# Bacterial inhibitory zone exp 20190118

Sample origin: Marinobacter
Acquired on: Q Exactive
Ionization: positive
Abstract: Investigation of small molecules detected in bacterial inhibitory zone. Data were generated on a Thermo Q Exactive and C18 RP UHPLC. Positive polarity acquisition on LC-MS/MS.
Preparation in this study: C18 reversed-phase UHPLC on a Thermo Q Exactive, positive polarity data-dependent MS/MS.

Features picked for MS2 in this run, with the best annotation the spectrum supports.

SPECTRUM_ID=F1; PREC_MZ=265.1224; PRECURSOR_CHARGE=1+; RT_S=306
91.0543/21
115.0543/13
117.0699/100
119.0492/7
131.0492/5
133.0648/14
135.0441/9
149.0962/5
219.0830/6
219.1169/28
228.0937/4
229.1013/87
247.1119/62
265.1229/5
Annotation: Ion formula C18H17O2+; adduct and structure open.
Peaks: 91.0543 C7H7+; 115.0543 C9H7+; 117.0699 C9H9+; 119.0492 C8H7O+; 131.0492 C9H7O+; 133.0648 C9H9O+; 135.0441 C8H7O2+; 149.0962 C10H13O+; 219.1169 C17H15+ (CH2O2 lost); 229.1013 C18H13+ (2 H2O lost); 247.1119 C18H15O+ (H2O lost); 265.1229 precursor

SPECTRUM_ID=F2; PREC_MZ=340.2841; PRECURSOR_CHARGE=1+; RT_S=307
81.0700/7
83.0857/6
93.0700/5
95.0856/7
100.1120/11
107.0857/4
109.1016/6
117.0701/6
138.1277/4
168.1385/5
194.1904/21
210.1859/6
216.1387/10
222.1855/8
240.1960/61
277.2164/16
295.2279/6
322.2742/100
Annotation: Ion C20H38NO3+, likely [M+H]+ of C20H37NO3; structure open.
Peaks: 81.0700 C6H9+; 83.0857 C6H11+; 93.0700 C7H9+; 95.0856 C7H11+; 100.1120 C6H14N+; 107.0857 C8H11+; 109.1016 C8H13+; 117.0701 C9H9+; 138.1277 C9H16N+; 168.1385 C10H18NO+; 194.1904 C13H24N+; 210.1859 C13H24NO+; 222.1855 C14H24NO+; 240.1960 C14H26NO2+; 277.2164 C18H29O2+ (C2H9NO lost); 295.2279 C18H31O3+ (C2H7N lost); 322.2742 C20H36NO2+ (H2O lost)

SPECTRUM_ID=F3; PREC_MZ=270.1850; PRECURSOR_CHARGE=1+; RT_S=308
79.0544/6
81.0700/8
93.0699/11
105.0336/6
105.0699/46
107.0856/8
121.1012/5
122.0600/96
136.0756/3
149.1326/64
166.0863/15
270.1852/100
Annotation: Ion C18H24NO+, likely [M+H]+ of C18H23NO; structure open. Likely class: Benzene and substituted derivatives.
Peaks: 79.0544 C6H7+; 81.0700 C6H9+; 93.0699 C7H9+; 105.0336 C7H5O+; 105.0699 C8H9+; 107.0856 C8H11+; 121.1012 C9H13+; 122.0600 C7H8NO+; 149.1326 C11H17+; 270.1852 precursor

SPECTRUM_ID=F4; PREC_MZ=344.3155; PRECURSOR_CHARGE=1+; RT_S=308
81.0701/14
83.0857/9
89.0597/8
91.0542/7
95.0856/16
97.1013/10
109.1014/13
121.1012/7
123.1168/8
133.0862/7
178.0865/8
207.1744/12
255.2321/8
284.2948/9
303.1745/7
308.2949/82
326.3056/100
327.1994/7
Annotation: Ion C20H42NO3+, likely [M+H]+ of C20H41NO3; structure open.
Peaks: 81.0701 C6H9+; 83.0857 C6H11+; 91.0542 C7H7+; 95.0856 C7H11+; 97.1013 C7H13+; 109.1014 C8H13+; 121.1012 C9H13+; 123.1168 C9H15+; 255.2321 C16H31O2+ (C4H11NO lost); 284.2948 C18H38NO+ (C2H4O2 lost); 308.2949 C20H38NO+ (2 H2O lost); 326.3056 C20H40NO2+ (H2O lost)

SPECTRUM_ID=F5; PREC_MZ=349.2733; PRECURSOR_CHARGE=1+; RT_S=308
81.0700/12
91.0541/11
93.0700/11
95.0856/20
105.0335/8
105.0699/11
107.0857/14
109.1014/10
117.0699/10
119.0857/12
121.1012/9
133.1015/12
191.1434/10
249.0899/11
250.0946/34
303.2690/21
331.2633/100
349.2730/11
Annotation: Ion formula C22H37O3+; adduct and structure open.
Candidates for C22H36O3 [M+H]+, with the chance of each: CC=Cc1oc(CCCCCCCCCCCCC(=O)O)c(C)c1C (in silico): 6%; CCCC=Cc1oc(CCCCCCCCCCC(=O)O)c(C)c1C: 6%; none of these: 88%
Peaks: 81.0700 C6H9+; 91.0541 C7H7+; 93.0700 C7H9+; 95.0856 C7H11+; 105.0335 C7H5O+; 105.0699 C8H9+; 107.0857 C8H11+; 109.1014 C8H13+; 117.0699 C9H9+; 119.0857 C9H11+; 121.1012 C9H13+; 133.1015 C10H13+; 191.1434 C13H19O+; 303.2690 C21H35O+ (CH2O2 lost); 331.2633 C22H35O2+ (H2O lost); 349.2730 precursor

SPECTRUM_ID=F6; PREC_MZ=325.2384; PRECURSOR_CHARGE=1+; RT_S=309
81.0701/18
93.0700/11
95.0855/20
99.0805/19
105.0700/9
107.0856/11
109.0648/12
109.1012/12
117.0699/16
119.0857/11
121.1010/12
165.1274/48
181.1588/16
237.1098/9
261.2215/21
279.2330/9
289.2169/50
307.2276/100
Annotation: Level 3: related to FA 18:2;O, with +CO (+27.9949 Da). So [M+H]+ of C19H32O4. The link is tentative.
Peaks: 81.0701 C6H9+; 93.0700 C7H9+; 95.0855 C7H11+; 99.0805 C6H11O+; 105.0700 C8H9+; 107.0856 C8H11+; 109.0648 C7H9O+; 109.1012 C8H13+; 119.0857 C9H11+; 121.1010 C9H13+; 165.1274 C11H17O+; 181.1588 C12H21O+; 261.2215 C18H29O+ (CH2O2 + H2O lost); 279.2330 C18H31O2+ (CH2O2 lost); 289.2169 C19H29O2+ (2 H2O lost); 307.2276 C19H31O3+ (H2O lost)

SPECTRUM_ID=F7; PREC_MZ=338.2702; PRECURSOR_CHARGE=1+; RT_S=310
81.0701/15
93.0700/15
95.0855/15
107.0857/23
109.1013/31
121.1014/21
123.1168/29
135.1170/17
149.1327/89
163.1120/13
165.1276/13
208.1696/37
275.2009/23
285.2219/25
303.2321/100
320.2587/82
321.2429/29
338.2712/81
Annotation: Ion formula C20H36NO3+; adduct and structure open.
Peaks: 81.0701 C6H9+; 93.0700 C7H9+; 95.0855 C7H11+; 107.0857 C8H11+; 109.1013 C8H13+; 121.1014 C9H13+; 123.1168 C9H15+; 135.1170 C10H15+; 149.1327 C11H17+; 163.1120 C11H15O+; 165.1276 C11H17O+; 208.1696 C13H22NO+; 275.2009 C18H27O2+ (C2H9NO lost); 285.2219 C20H29O+ (2 H2O + NH3 lost); 303.2321 C20H31O2+ (H2O + NH3 lost); 320.2587 C20H34NO2+ (H2O lost); 321.2429 C20H33O3+ (NH3 lost); 338.2712 precursor

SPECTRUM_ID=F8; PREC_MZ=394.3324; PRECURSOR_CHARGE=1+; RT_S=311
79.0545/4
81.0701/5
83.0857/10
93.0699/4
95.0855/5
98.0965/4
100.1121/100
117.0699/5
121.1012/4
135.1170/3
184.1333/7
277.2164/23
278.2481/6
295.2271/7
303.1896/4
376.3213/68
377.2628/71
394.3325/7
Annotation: Ion C24H44NO3+, likely [M+H]+ of C24H43NO3; structure open.
Peaks: 79.0545 C6H7+; 81.0701 C6H9+; 83.0857 C6H11+; 93.0699 C7H9+; 95.0855 C7H11+; 100.1121 C6H14N+; 117.0699 C9H9+; 184.1333 C10H18NO2+; 277.2164 C18H29O2+; 278.2481 C18H32NO+; 295.2271 C18H31O3+ (C6H13N lost); 376.3213 C24H42NO2+ (H2O lost); 394.3325 precursor

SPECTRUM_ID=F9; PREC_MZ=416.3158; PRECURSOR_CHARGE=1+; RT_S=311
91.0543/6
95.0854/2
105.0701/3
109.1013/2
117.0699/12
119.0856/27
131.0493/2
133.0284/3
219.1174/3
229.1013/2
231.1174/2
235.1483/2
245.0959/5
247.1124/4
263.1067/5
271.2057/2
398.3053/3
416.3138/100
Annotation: Ion formula C26H42NO3+; adduct and structure open.
Peaks: 91.0543 C7H7+; 95.0854 C7H11+; 105.0701 C8H9+; 109.1013 C8H13+; 117.0699 C9H9+; 119.0856 C9H11+; 131.0493 C9H7O+; 133.0284 C8H5O2+; 219.1174 C17H15+; 271.2057 C19H27O+; 398.3053 C26H40NO2+ (H2O lost); 416.3138 precursor

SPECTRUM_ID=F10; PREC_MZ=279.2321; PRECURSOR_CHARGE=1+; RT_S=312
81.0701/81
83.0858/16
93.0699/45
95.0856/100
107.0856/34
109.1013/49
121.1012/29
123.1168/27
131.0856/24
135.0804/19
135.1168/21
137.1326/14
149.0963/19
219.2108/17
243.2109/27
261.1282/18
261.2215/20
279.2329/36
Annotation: Ion formula C18H31O2+; adduct and structure open. Likely class: Fatty Acyls.
Peaks: 81.0701 C6H9+; 83.0858 C6H11+; 93.0699 C7H9+; 95.0856 C7H11+; 107.0856 C8H11+; 109.1013 C8H13+; 121.1012 C9H13+; 123.1168 C9H15+; 131.0856 C10H11+; 135.0804 C9H11O+; 135.1168 C10H15+; 137.1326 C10H17+; 149.0963 C10H13O+; 219.2108 C16H27+ (C2H4O2 lost); 243.2109 C18H27+ (2 H2O lost); 261.2215 C18H29O+ (H2O lost); 279.2329 precursor

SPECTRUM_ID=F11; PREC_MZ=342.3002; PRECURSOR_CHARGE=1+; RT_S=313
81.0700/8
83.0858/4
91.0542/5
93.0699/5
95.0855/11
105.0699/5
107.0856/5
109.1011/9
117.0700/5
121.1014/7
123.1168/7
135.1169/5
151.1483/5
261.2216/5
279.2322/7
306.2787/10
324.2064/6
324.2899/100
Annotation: Ion formula C20H40NO3+; adduct and structure open.
Peaks: 81.0700 C6H9+; 83.0858 C6H11+; 91.0542 C7H7+; 93.0699 C7H9+; 95.0855 C7H11+; 105.0699 C8H9+; 107.0856 C8H11+; 109.1011 C8H13+; 117.0700 C9H9+; 121.1014 C9H13+; 123.1168 C9H15+; 135.1169 C10H15+; 151.1483 C11H19+; 261.2216 C18H29O+ (C2H11NO2 lost); 279.2322 C18H31O2+ (C2H9NO lost); 306.2787 C20H36NO+ (2 H2O lost); 324.2899 C20H38NO2+ (H2O lost)

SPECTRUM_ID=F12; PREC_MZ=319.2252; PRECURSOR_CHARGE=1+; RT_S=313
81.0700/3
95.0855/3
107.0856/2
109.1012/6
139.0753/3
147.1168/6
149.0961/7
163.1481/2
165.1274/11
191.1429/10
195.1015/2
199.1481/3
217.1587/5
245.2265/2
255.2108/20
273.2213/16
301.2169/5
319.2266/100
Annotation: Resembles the [M+H-H2O]+ spectrum of 7-hydroxy-1,4a-dimethyl-9-oxo-7-propan-2-yl-2,3,4,4b,5,6,10,10a-octahydrophenanthrene-1-carboxylic acid (CC(C)C1(O)C=C2C(=O)CC3C(C)(C(=O)O)CCCC3(C)C2CC1, m/z 317.2111); the precursor differs by +H2. That gives C20H31O3+. Probably two more hydrogens (a reduced form); the site is not known. The formula is firmer than the structure.
Peaks: 81.0700 C6H9+; 95.0855 C7H11+; 107.0856 C8H11+; 109.1012 C8H13+; 139.0753 C8H11O2+; 147.1168 C11H15+; 149.0961 C10H13O+; 163.1481 C12H19+; 165.1274 C11H17O+; 191.1429 C13H19O+; 199.1481 C15H19+; 217.1587 C15H21O+; 245.2265 C18H29+ (C2H2O3 lost); 255.2108 C19H27+ (CH2O2 + H2O lost); 273.2213 C19H29O+ (CH2O2 lost); 301.2169 C20H29O2+ (H2O lost); 319.2266 precursor

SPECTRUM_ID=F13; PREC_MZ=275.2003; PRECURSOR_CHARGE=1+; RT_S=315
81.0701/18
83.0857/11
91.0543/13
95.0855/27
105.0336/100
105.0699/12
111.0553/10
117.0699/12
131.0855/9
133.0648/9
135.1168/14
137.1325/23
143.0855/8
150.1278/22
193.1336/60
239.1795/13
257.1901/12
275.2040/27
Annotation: Ion formula C18H27O2+; adduct and structure open.
Peaks: 81.0701 C6H9+; 83.0857 C6H11+; 91.0543 C7H7+; 95.0855 C7H11+; 105.0336 C7H5O+; 105.0699 C8H9+; 117.0699 C9H9+; 131.0855 C10H11+; 133.0648 C9H9O+; 135.1168 C10H15+; 137.1325 C10H17+; 143.0855 C11H11+; 239.1795 C18H23+ (2 H2O lost); 257.1901 C18H25O+ (H2O lost); 275.2040 precursor

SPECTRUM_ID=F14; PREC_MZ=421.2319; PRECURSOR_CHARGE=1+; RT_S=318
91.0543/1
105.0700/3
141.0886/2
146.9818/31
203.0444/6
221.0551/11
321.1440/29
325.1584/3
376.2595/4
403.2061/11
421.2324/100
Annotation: Putatively Tri(butoxyethyl)phosphate (C18H39O7P, [M+Na]+): CCCCOCCOP(=O)(OCCOCCCC)OCCOCCCC. Class: Organic acids and derivatives > Organic phosphoric acids and derivatives.
Peaks: 141.0886 C6H14NaO2+; 146.9818 C2H5NaO4P+; 203.0444 C6H13NaO4P+; 221.0551 C6H15NaO5P+; 321.1440 C12H27NaO6P+; 421.2324 precursor

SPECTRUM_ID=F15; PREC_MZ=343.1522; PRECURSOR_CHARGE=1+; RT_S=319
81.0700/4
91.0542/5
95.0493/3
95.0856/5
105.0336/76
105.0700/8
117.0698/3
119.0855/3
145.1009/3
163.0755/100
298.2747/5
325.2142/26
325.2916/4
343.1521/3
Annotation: Ion formula C20H23O5+; adduct and structure open. Likely class: Benzene and substituted derivatives.
Candidates for C20H22O5 [M+H]+, with the chance of each: Di(propylene glycol) dibenzoate, CC(COCC(C)OC(=O)c1ccccc1)OC(=O)c1ccccc1: 30%; 2-(2-benzoyloxypropoxy)propyl benzoate, CC(COC(=O)c1ccccc1)OCC(C)OC(=O)c1ccccc1: 22%; 3-(3-benzoyloxypropoxy)propyl benzoate, O=C(OCCCOCCCOC(=O)c1ccccc1)c1ccccc1: 12%; 2-(1-benzoyloxypropan-2-yloxy)propyl benzoate, CC(COC(=O)c1ccccc1)OC(C)COC(=O)c1ccccc1: 6%; none of these: 30%
Peaks: 91.0542 C7H7+; 95.0856 C7H11+; 105.0336 C7H5O+; 105.0700 C8H9+; 163.0755 C10H11O2+; 343.1521 precursor

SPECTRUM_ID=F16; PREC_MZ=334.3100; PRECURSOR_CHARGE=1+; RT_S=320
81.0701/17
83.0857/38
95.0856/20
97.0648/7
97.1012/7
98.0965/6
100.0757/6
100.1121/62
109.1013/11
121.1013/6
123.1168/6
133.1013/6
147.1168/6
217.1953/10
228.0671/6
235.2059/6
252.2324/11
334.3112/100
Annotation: Ion formula C22H40NO+; adduct and structure open.
Peaks: 81.0701 C6H9+; 83.0857 C6H11+; 95.0856 C7H11+; 97.0648 C6H9O+; 97.1012 C7H13+; 98.0965 C6H12N+; 100.0757 C5H10NO+; 100.1121 C6H14N+; 109.1013 C8H13+; 121.1013 C9H13+; 123.1168 C9H15+; 133.1013 C10H13+; 147.1168 C11H15+; 217.1953 C16H25+; 235.2059 C16H27O+ (C6H13N lost); 252.2324 C16H30NO+ (C6H10 lost); 334.3112 precursor

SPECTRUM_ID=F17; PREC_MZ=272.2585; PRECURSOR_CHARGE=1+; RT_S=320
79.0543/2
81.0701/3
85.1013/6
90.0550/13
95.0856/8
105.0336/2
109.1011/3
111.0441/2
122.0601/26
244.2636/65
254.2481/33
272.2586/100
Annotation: Ion C16H34NO2+, likely [M+H]+ of C16H33NO2; structure open.
Peaks: 81.0701 C6H9+; 85.1013 C6H13+; 90.0550 C3H8NO2+; 95.0856 C7H11+; 109.1011 C8H13+; 244.2636 C15H34NO+ (CO lost); 254.2481 C16H32NO+ (H2O lost); 272.2586 precursor

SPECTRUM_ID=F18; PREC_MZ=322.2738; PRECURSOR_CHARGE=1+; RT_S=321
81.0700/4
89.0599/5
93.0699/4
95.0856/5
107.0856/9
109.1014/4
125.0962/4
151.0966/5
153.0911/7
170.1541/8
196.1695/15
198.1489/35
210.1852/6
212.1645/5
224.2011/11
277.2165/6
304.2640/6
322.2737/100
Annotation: Ion formula C20H36NO2+; adduct and structure open.
Peaks: 81.0700 C6H9+; 93.0699 C7H9+; 95.0856 C7H11+; 107.0856 C8H11+; 109.1014 C8H13+; 125.0962 C8H13O+; 153.0911 C9H13O2+; 170.1541 C10H20NO+; 196.1695 C12H22NO+; 198.1489 C11H20NO2+; 210.1852 C13H24NO+; 212.1645 C12H22NO2+; 224.2011 C14H26NO+ (C6H10O lost); 277.2165 C18H29O2+ (C2H7N lost); 304.2640 C20H34NO+ (H2O lost); 322.2737 precursor

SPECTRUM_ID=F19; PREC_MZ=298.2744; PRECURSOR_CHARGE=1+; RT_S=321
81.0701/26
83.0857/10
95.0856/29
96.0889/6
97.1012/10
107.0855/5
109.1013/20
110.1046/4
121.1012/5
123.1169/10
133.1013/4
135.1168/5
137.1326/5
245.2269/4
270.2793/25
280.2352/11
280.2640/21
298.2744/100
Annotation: Ion formula C18H36NO2+; adduct and structure open.
Peaks: 81.0701 C6H9+; 83.0857 C6H11+; 95.0856 C7H11+; 97.1012 C7H13+; 107.0855 C8H11+; 109.1013 C8H13+; 121.1012 C9H13+; 123.1169 C9H15+; 133.1013 C10H13+; 135.1168 C10H15+; 137.1326 C10H17+; 245.2269 C18H29+ (2 H2O + NH3 lost); 270.2793 C17H36NO+ (CO lost); 280.2640 C18H34NO+ (H2O lost); 298.2744 precursor

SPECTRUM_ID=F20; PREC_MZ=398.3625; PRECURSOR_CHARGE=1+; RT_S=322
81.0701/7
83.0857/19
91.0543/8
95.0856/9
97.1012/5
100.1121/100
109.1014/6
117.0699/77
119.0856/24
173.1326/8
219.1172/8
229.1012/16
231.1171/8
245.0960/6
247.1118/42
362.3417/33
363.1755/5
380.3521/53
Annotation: Ion C24H48NO3+, likely [M+H]+ of C24H47NO3; structure open. Likely class: Fatty Acyls.
Peaks: 81.0701 C6H9+; 83.0857 C6H11+; 91.0543 C7H7+; 95.0856 C7H11+; 97.1012 C7H13+; 100.1121 C6H14N+; 109.1014 C8H13+; 117.0699 C9H9+; 119.0856 C9H11+; 173.1326 C13H17+; 362.3417 C24H44NO+ (2 H2O lost); 380.3521 C24H46NO2+ (H2O lost)

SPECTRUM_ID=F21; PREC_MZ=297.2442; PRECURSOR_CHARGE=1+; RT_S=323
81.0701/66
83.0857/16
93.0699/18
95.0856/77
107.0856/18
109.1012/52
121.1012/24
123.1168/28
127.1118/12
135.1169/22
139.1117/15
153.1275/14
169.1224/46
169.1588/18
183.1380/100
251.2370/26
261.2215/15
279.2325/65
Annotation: Ion formula C18H33O3+; adduct and structure open.
Peaks: 81.0701 C6H9+; 83.0857 C6H11+; 93.0699 C7H9+; 95.0856 C7H11+; 107.0856 C8H11+; 109.1012 C8H13+; 121.1012 C9H13+; 123.1168 C9H15+; 127.1118 C8H15O+; 135.1169 C10H15+; 139.1117 C9H15O+; 153.1275 C10H17O+; 169.1224 C10H17O2+; 169.1588 C11H21O+; 183.1380 C11H19O2+; 251.2370 C17H31O+ (CH2O2 lost); 261.2215 C18H29O+ (2 H2O lost); 279.2325 C18H31O2+ (H2O lost)

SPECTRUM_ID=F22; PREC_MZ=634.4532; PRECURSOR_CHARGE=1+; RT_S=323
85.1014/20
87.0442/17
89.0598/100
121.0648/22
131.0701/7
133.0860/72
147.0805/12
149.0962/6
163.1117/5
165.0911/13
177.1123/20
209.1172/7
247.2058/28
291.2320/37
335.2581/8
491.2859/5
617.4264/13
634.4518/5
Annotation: Level 2: Nonoxynol-9 | C33H60O10 | [M+NH4]+ | CCCCCCCCCc1ccc(OCCOCCOCCOCCOCCOCCOCCOCCOCCO)cc1. Belongs to Phenol ethers.
Peaks: 85.1014 C6H13+ (*CCCCCC); 87.0442 C4H7O2+; 89.0598 C4H9O2+ (*CCOCCO); 121.0648 C8H9O+; 131.0701 C6H11O3+; 133.0860 C6H13O3+ (*CCOCCOCCO); 147.0805 C10H11O+; 149.0962 C10H13O+; 163.1117 C11H15O+; 165.0911 C10H13O2+; 177.1123 C8H17O4+ (*CCOCCOCCOCCO); 209.1172 C12H17O3+; 247.2058 C17H27O+ (*CCOc1ccc(CCCCCCCCC)cc1); 291.2320 C19H31O2+ (*CCOCCOc1ccc(CCCCCCCCC)cc1); 335.2581 C21H35O3+ (*CCOCCOCCOc1ccc(CCCCCCCCC)cc1); 491.2859 C24H43O10+ (*c1ccc(OCCOCCOCCOCCOCCOCCOCCOCCOCCO)cc1); 617.4264 C33H61O10+ (NH3 lost); 634.4518 precursor

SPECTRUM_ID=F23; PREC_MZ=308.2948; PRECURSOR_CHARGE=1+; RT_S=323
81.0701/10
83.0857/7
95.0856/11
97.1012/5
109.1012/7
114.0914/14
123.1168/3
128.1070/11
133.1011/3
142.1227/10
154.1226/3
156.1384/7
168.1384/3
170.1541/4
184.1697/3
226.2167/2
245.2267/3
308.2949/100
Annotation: Ion C20H38NO+, likely [M+H]+ of C20H37NO; structure open. Likely class: Fatty Acyls.
Peaks: 81.0701 C6H9+; 83.0857 C6H11+; 95.0856 C7H11+; 97.1012 C7H13+; 109.1012 C8H13+; 114.0914 C6H12NO+; 123.1168 C9H15+; 128.1070 C7H14NO+; 133.1011 C10H13+; 142.1227 C8H16NO+; 154.1226 C9H16NO+; 156.1384 C9H18NO+; 168.1384 C10H18NO+; 170.1541 C10H20NO+; 184.1697 C11H22NO+; 226.2167 C14H28NO+ (C6H10 lost); 245.2267 C18H29+ (C2H9NO lost); 308.2949 precursor

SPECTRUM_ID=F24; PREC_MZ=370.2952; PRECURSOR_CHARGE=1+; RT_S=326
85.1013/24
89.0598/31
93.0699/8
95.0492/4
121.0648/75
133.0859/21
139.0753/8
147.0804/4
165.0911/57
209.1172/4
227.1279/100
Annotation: Ion C21H40NO4+, likely [M+NH4]+ of C21H36O4; structure open. Likely class: Phenol ethers.
Candidates for C21H36O4 [M+NH4]+, with the chance of each: CCCCCCC(C)(C)c1ccc(OCCOCCOCCO)cc1: 29%; none of these: 71%
Peaks: 85.1013 C6H13+; 93.0699 C7H9+; 121.0648 C8H9O+; 139.0753 C8H11O2+; 147.0804 C10H11O+; 165.0911 C10H13O2+; 227.1279 C12H19O4+

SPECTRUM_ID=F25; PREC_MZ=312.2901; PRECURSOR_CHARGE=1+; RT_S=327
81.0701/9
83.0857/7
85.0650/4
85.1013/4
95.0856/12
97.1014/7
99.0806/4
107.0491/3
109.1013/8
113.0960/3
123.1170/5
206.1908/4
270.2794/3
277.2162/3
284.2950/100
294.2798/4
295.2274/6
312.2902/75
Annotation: Ion formula C19H38NO2+; adduct and structure open.
Peaks: 81.0701 C6H9+; 83.0857 C6H11+; 85.1013 C6H13+; 95.0856 C7H11+; 97.1014 C7H13+; 109.1013 C8H13+; 123.1170 C9H15+; 284.2950 C18H38NO+ (CO lost); 312.2902 precursor

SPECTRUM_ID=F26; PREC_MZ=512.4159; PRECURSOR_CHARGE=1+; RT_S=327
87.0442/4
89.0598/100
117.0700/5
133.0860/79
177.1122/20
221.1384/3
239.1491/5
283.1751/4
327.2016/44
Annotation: Ion C26H58NO8+, likely [M+NH4]+ of C26H54O8; structure open. Likely class: Organooxygen compounds.
Candidates for C26H54O8 [M+NH4]+, with the chance of each: Dodecylheptaglycol, CCCCCCCCCCCCOCCOCCOCCOCCOCCOCCOCCO: 30%; CCCCCCCCCCC(C)OCCOCCOCCOCCOCCOCCOCCO (in silico): 5%; none of these: 65%
Peaks: 89.0598 C4H9O2+; 117.0700 C9H9+; 133.0860 C6H13O3+; 177.1122 C8H17O4+; 239.1491 C10H23O6+; 283.1751 C12H27O7+; 327.2016 C14H31O8+

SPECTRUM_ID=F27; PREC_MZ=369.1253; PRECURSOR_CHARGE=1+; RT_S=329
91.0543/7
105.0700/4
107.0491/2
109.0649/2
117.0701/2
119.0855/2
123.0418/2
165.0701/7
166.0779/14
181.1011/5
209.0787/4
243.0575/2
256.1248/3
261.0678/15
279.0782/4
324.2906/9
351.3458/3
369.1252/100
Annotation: Ion C21H22O4P+, likely [M+H]+ of C21H21O4P; structure open. Likely class: Organic phosphoric acids and derivatives.
Peaks: 91.0543 C7H7+; 105.0700 C8H9+; 107.0491 C7H7O+; 109.0649 C7H9O+; 117.0701 C9H9+; 119.0855 C9H11+; 165.0701 C13H9+; 166.0779 C13H10+•; 181.1011 C14H13+; 256.1248 C20H16+•; 261.0678 C14H14O3P+; 279.0782 C14H16O4P+ (C7H6 lost); 369.1252 precursor

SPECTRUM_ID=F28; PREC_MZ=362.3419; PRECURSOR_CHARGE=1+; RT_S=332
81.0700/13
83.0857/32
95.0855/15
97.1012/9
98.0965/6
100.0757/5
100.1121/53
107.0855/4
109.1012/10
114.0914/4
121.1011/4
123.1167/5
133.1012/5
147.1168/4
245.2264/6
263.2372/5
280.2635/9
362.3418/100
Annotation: Ion formula C24H44NO+; adduct and structure open.
Peaks: 81.0700 C6H9+; 83.0857 C6H11+; 95.0855 C7H11+; 97.1012 C7H13+; 98.0965 C6H12N+; 100.0757 C5H10NO+; 100.1121 C6H14N+; 107.0855 C8H11+; 109.1012 C8H13+; 114.0914 C6H12NO+; 121.1011 C9H13+; 123.1167 C9H15+; 133.1012 C10H13+; 147.1168 C11H15+; 245.2264 C18H29+; 263.2372 C18H31O+ (C6H13N lost); 280.2635 C18H34NO+ (C6H10 lost); 362.3418 precursor

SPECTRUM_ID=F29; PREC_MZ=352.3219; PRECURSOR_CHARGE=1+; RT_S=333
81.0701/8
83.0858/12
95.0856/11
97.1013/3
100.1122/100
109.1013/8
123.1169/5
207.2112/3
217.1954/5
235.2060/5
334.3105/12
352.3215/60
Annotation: Ion C22H42NO2+, likely [M+H]+ of C22H41NO2; structure open.
Peaks: 81.0701 C6H9+; 83.0858 C6H11+; 95.0856 C7H11+; 100.1122 C6H14N+; 109.1013 C8H13+; 123.1169 C9H15+; 235.2060 C16H27O+; 334.3105 C22H40NO+ (H2O lost); 352.3215 precursor
